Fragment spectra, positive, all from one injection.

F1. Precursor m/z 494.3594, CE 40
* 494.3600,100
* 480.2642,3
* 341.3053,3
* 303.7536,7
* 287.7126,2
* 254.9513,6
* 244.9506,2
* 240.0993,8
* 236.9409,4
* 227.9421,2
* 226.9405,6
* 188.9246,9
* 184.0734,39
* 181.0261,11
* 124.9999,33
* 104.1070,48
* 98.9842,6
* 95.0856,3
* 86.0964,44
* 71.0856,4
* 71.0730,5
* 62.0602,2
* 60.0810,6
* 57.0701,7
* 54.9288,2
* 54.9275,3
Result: Lipid LPC O-17:1 (C25H52NO6P, [M+H]+); chains and positions are not fixed. Eluted at 592 s.
Peaks: m/z 494.3600 precursor | m/z 341.3053 C21H41O3+ | m/z 240.0993 C8H19NO5P+ | m/z 181.0261 C5H10O5P+ | m/z 124.9999 C2H6O4P+ | m/z 104.1070 C5H14NO+ | m/z 98.9842 H4O4P+ | m/z 95.0856 C7H11+ | m/z 86.0964 C5H12N+ | m/z 71.0856 C5H11+ | m/z 62.0602 C2H8NO+ | m/z 60.0810 C3H10N+ | m/z 57.0701 C4H9+

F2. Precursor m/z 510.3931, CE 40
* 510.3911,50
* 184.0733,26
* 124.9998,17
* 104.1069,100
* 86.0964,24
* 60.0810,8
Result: [M+H]+ of LPC O-18:0, C26H56NO6P; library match, given at the level the spectrum supports. (ether lysophosphatidylcholine). Eluted at 605 s.
Peaks: m/z 510.3911 precursor | m/z 124.9998 C2H6O4P+ | m/z 104.1069 C5H14NO+ | m/z 86.0964 C5H12N+ | m/z 60.0810 C3H10N+

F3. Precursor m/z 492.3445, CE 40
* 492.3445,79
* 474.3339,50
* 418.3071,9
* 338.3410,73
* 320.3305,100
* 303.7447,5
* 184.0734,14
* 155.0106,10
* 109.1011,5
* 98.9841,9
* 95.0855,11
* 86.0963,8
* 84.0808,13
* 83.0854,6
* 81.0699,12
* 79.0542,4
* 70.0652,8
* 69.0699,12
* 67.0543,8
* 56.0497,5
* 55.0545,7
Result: Lipid LPE O-20:2 (C25H50NO6P, [M+H]+); chains and positions are not fixed. Eluted at 601 s.
Peaks: m/z 492.3445 precursor | m/z 474.3339 C25H49NO5P+ loss of H2O | m/z 418.3071 C22H45NO4P+ loss of C3H6O2 | m/z 338.3410 C22H44NO+ | m/z 320.3305 C22H42N+ | m/z 155.0106 C3H8O5P+ | m/z 109.1011 C8H13+ | m/z 98.9841 H4O4P+ | m/z 95.0855 C7H11+ | m/z 86.0963 C5H12N+ | m/z 84.0808 C5H10N+ | m/z 83.0854 C6H11+ | m/z 81.0699 C6H9+ | m/z 79.0542 C6H7+ | m/z 70.0652 C4H8N+ | m/z 69.0699 C5H9+ | m/z 67.0543 C5H7+ | m/z 56.0497 C3H6N+ | m/z 55.0545 C4H7+

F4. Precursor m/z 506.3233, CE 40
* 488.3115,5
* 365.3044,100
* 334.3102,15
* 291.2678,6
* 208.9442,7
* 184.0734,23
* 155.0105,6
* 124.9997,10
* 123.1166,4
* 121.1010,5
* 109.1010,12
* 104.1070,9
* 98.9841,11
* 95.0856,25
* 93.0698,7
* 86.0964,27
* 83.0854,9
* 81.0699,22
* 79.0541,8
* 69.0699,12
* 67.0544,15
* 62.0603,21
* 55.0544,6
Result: Composition C25H49NO7P+; not identified further. Likely class: Glycerophospholipids. Eluted at 583 s.
Peaks: m/z 488.3115 C25H47NO6P+ loss of H2O | m/z 365.3044 C23H41O3+ | m/z 334.3102 C22H40NO+ | m/z 291.2678 C20H35O+ | m/z 155.0105 C3H8O5P+ | m/z 124.9997 C2H6O4P+ | m/z 123.1166 C9H15+ | m/z 121.1010 C9H13+ | m/z 109.1010 C8H13+ | m/z 104.1070 C5H14NO+ | m/z 98.9841 H4O4P+ | m/z 95.0856 C7H11+ | m/z 93.0698 C7H9+ | m/z 86.0964 C5H12N+ | m/z 83.0854 C6H11+ | m/z 81.0699 C6H9+ | m/z 79.0541 C6H7+ | m/z 69.0699 C5H9+ | m/z 67.0544 C5H7+ | m/z 62.0603 C2H8NO+ | m/z 55.0544 C4H7+

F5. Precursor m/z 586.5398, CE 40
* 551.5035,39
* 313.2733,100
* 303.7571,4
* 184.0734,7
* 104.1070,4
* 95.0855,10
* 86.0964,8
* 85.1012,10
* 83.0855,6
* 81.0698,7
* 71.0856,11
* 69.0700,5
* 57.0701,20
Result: Head-group and chain ions give diacylglycerol: DG 16:0_16:0, C35H68O5, [M+NH4]+. Eluted at 603 s.
Peaks: m/z 551.5035 C35H67O4+ loss of H2O + NH3 | m/z 313.2733 C19H37O3+ | m/z 95.0855 C7H11+ | m/z 85.1012 C6H13+ | m/z 83.0855 C6H11+ | m/z 81.0698 C6H9+ | m/z 71.0856 C5H11+ | m/z 69.0700 C5H9+ | m/z 57.0701 C4H9+

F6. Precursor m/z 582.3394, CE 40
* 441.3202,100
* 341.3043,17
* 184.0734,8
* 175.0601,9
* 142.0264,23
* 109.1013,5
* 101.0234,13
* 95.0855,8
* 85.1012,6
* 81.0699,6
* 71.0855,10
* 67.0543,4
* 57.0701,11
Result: Composition C27H53NO10P+; not identified further. Likely class: Glycerophospholipids. Eluted at 589 s.
Peaks: m/z 441.3202 C25H45O6+ | m/z 341.3043 C21H41O3+ | m/z 175.0601 C7H11O5+ | m/z 142.0264 C2H9NO4P+ | m/z 109.1013 C8H13+ | m/z 101.0234 C4H5O3+ | m/z 95.0855 C7H11+ | m/z 85.1012 C6H13+ | m/z 81.0699 C6H9+ | m/z 71.0855 C5H11+ | m/z 67.0543 C5H7+ | m/z 57.0701 C4H9+

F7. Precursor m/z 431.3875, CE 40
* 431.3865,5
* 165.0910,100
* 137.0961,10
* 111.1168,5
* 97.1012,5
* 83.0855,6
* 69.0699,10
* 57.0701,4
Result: Neutral formula C29H50O2 ([M+H]+); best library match alpha-Tocopherol, SMILES Cc1c(C)c2c(c(C)c1O)CCC(C)(CCCC(C)CCCC(C)CCCC(C)C)O2. Chain isomers are possible. Compound class: Lipids and lipid-like molecules / Prenol lipids. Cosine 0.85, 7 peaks. Eluted at 599 s.
Peaks: m/z 431.3865 precursor | m/z 165.0910 C10H13O2+ | m/z 111.1168 C8H15+ | m/z 97.1012 C7H13+ | m/z 83.0855 C6H11+ | m/z 57.0701 C4H9+

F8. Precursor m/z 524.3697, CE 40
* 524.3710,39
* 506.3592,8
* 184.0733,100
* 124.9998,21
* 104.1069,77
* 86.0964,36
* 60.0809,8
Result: [M+H]+ of LPC 18:0, C26H54NO7P (rule-based lipid annotation). Eluted at 595 s.
Peaks: m/z 524.3710 precursor | m/z 506.3592 C26H53NO6P+ loss of H2O | m/z 124.9998 C2H6O4P+ | m/z 104.1069 C5H14NO+ | m/z 86.0964 C5H12N+ | m/z 60.0809 C3H10N+

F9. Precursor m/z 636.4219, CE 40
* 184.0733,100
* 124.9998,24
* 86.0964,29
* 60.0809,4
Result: Composition C32H63NO9P+; not identified further. Likely class: Glycerophospholipids. Eluted at 597 s.
Peaks: m/z 124.9998 C2H6O4P+ | m/z 86.0964 C5H12N+ | m/z 60.0809 C3H10N+

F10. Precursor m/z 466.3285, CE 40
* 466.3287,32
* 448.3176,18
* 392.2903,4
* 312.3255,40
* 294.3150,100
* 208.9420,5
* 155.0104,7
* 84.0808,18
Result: Ion C23H49NO6P+, likely [M+H]+ of C23H48NO6P; structure open. Likely class: Glycerophospholipids. Eluted at 602 s.
Peaks: m/z 466.3287 precursor | m/z 448.3176 C23H47NO5P+ loss of H2O | m/z 312.3255 C20H42NO+ | m/z 294.3150 C20H40N+ | m/z 155.0104 C3H8O5P+ | m/z 84.0808 C5H10N+

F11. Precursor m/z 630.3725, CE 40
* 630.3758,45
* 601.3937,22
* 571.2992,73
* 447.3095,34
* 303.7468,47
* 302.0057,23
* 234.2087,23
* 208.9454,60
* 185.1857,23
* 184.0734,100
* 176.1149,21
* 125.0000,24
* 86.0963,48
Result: Composition C30H58NNaO9P+; not identified further. Likely class: Glycerophospholipids. Another ion of the same compound would help confirm this. Eluted at 593 s.
Peaks: m/z 630.3758 precursor | m/z 571.2992 C27H49NaO9P+ loss of C3H9N | m/z 208.9454 C2H3NaO8P+ | m/z 86.0963 C5H12N+

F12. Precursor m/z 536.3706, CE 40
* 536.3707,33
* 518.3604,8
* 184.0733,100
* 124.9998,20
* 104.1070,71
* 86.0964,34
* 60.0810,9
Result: Fragments are those of a lysophosphatidylcholine. Mass fits LPC 19:1, C27H54NO7P, as [M+H]+. Double-bond position and branching are not determined. Eluted at 587 s.
Peaks: m/z 536.3707 precursor | m/z 518.3604 C27H53NO6P+ loss of H2O | m/z 124.9998 C2H6O4P+ | m/z 104.1070 C5H14NO+ | m/z 86.0964 C5H12N+ | m/z 60.0810 C3H10N+

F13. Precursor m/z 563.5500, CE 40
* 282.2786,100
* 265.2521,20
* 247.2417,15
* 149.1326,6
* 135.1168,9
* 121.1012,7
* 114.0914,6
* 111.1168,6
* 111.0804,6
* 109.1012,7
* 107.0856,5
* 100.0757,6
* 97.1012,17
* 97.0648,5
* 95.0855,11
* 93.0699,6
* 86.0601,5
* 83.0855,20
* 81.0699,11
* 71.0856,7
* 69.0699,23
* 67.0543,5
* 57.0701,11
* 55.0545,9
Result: Composition C36H71N2O2+; not identified further. Likely class: Fatty Acyls. Eluted at 584 s.
Peaks: m/z 282.2786 C18H36NO+ | m/z 265.2521 C18H33O+ | m/z 247.2417 C18H31+ | m/z 149.1326 C11H17+ | m/z 135.1168 C10H15+ | m/z 121.1012 C9H13+ | m/z 114.0914 C6H12NO+ | m/z 111.1168 C8H15+ | m/z 111.0804 C7H11O+ | m/z 109.1012 C8H13+ | m/z 107.0856 C8H11+ | m/z 100.0757 C5H10NO+ | m/z 97.1012 C7H13+ | m/z 97.0648 C6H9O+ | m/z 95.0855 C7H11+ | m/z 93.0699 C7H9+ | m/z 86.0601 C4H8NO+ | m/z 83.0855 C6H11+ | m/z 81.0699 C6H9+ | m/z 71.0856 C5H11+ | m/z 69.0699 C5H9+ | m/z 67.0543 C5H7+ | m/z 57.0701 C4H9+ | m/z 55.0545 C4H7+

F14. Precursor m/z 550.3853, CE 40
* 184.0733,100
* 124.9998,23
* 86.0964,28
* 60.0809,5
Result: [M+H]+ of LPC 20:1, C28H56NO7P (rule-based lipid annotation). The chain is known only by its carbons and double bonds. Eluted at 591 s.
Peaks: m/z 124.9998 C2H6O4P+ | m/z 86.0964 C5H12N+ | m/z 60.0809 C3H10N+

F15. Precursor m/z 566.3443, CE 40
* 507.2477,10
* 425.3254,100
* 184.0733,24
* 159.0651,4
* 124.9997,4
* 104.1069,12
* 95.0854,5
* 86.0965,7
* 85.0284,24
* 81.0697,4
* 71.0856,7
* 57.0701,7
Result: Composition C27H53NO9P+; not identified further. Eluted at 591 s.
Peaks: m/z 425.3254 C25H45O5+ | m/z 159.0651 C7H11O4+ | m/z 124.9997 C2H6O4P+ | m/z 104.1069 C5H14NO+ | m/z 95.0854 C7H11+ | m/z 86.0965 C5H12N+ | m/z 85.0284 C4H5O2+ | m/z 81.0697 C6H9+ | m/z 71.0856 C5H11+ | m/z 57.0701 C4H9+

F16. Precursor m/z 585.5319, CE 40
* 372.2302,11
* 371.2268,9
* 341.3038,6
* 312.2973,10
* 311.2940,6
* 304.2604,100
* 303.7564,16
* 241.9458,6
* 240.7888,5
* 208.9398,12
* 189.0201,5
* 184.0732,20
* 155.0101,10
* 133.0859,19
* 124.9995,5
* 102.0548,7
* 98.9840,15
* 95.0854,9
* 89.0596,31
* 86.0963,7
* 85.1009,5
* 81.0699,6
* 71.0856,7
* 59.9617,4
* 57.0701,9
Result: Composition C36H70N2NaO2+; not identified further. Another ion of the same compound would help confirm this. Eluted at 586 s.
Peaks: m/z 311.2940 C20H39O2+ | m/z 304.2604 C18H35NNaO+ | m/z 102.0548 C4H8NO2+ | m/z 95.0854 C7H11+ | m/z 86.0963 C5H12N+ | m/z 85.1009 C6H13+ | m/z 81.0699 C6H9+ | m/z 71.0856 C5H11+ | m/z 57.0701 C4H9+

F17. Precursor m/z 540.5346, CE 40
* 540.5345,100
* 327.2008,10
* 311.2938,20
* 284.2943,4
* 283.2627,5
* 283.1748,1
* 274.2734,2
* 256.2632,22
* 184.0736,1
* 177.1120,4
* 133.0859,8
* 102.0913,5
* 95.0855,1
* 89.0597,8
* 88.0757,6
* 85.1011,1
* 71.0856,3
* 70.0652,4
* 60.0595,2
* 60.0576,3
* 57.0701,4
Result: Composition C34H70NO3+; not identified further. Eluted at 586 s.
Chance of each structure for C34H69NO3 [M+H]+: 2-[dodecyl(2-hydroxyethyl)amino]ethyl octadecanoate, CCCCCCCCCCCCCCCCCC(=O)OCCN(CCO)CCCCCCCCCCCC, p=14% | something else, p=86%
Peaks: m/z 540.5345 precursor | m/z 311.2938 C20H39O2+ | m/z 284.2943 C18H38NO+ | m/z 283.2627 C18H35O2+ | m/z 274.2734 C16H36NO2+ | m/z 256.2632 C16H34NO+ | m/z 102.0913 C5H12NO+ | m/z 95.0855 C7H11+ | m/z 88.0757 C4H10NO+ | m/z 85.1011 C6H13+ | m/z 71.0856 C5H11+ | m/z 70.0652 C4H8N+ | m/z 57.0701 C4H9+

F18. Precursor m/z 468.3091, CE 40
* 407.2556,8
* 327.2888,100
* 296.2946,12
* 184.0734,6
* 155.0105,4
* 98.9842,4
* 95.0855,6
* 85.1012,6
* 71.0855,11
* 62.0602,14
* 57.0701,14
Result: Composition C22H47NO7P+; not identified further. Likely class: Glycerophospholipids. Eluted at 583 s.
Peaks: m/z 407.2556 C20H40O6P+ loss of C2H7NO | m/z 327.2888 C20H39O3+ | m/z 296.2946 C19H38NO+ | m/z 155.0105 C3H8O5P+ | m/z 98.9842 H4O4P+ | m/z 95.0855 C7H11+ | m/z 85.1012 C6H13+ | m/z 71.0855 C5H11+ | m/z 62.0602 C2H8NO+ | m/z 57.0701 C4H9+

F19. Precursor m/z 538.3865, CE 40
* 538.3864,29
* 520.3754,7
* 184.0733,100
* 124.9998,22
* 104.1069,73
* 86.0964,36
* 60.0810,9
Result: lysophosphatidylcholine; LPC 19:0; C27H56NO7P; [M+H]+. Eluted at 602 s.
Peaks: m/z 538.3864 precursor | m/z 520.3754 C27H55NO6P+ loss of H2O | m/z 124.9998 C2H6O4P+ | m/z 104.1069 C5H14NO+ | m/z 86.0964 C5H12N+ | m/z 60.0810 C3H10N+

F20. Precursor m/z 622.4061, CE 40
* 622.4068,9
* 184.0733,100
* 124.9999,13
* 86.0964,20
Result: Ion C31H61NO9P+, likely [M]+ of C31H61NO9P; structure open. Likely class: Glycerophospholipids. Eluted at 592 s.
Peaks: m/z 622.4068 precursor | m/z 124.9999 C2H6O4P+ | m/z 86.0964 C5H12N+

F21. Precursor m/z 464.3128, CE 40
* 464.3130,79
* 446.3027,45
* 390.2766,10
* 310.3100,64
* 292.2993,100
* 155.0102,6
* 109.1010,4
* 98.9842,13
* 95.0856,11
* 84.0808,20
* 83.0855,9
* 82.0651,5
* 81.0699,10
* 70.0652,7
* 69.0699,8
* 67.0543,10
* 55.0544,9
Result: Ion C23H47NO6P+, likely [M+H]+ of C23H46NO6P; structure open. Likely class: Glycerophospholipids. Eluted at 584 s.
Chance of each structure for C23H46NO6P [M+H]+: CCCCCC=CCC=CCCCCCCCCNCCOP(=O)(O)OCC(O)CO (in silico), p=13% | something else, p=87%
Peaks: m/z 464.3130 precursor | m/z 446.3027 C23H45NO5P+ loss of H2O | m/z 390.2766 C20H41NO4P+ loss of C3H6O2 | m/z 310.3100 C20H40NO+ | m/z 292.2993 C20H38N+ | m/z 155.0102 C3H8O5P+ | m/z 109.1010 C8H13+ | m/z 98.9842 H4O4P+ | m/z 95.0856 C7H11+ | m/z 84.0808 C5H10N+ | m/z 83.0855 C6H11+ | m/z 82.0651 C5H8N+ | m/z 81.0699 C6H9+ | m/z 70.0652 C4H8N+ | m/z 69.0699 C5H9+ | m/z 67.0543 C5H7+ | m/z 55.0544 C4H7+

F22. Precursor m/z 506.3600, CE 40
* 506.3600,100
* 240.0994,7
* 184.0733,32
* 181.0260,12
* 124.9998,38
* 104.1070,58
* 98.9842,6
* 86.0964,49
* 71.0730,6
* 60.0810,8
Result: Ion C26H53NO6P+, likely [M+H]+ of C26H52NO6P; structure open. Likely class: Glycerophospholipids. Eluted at 585 s.
Peaks: m/z 506.3600 precursor | m/z 240.0994 C8H19NO5P+ | m/z 181.0260 C5H10O5P+ | m/z 124.9998 C2H6O4P+ | m/z 104.1070 C5H14NO+ | m/z 98.9842 H4O4P+ | m/z 86.0964 C5H12N+ | m/z 60.0810 C3H10N+

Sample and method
Organism or sample type: Homo sapiens
Acquired on: Thermo Q Exactive HF-X Orbitrap
Treatment: beta-glucan
Material: monocytes (cultured cells)
Method: reversed phase C18, positive mode
This injection: sample source: Cultured cells
Dataset: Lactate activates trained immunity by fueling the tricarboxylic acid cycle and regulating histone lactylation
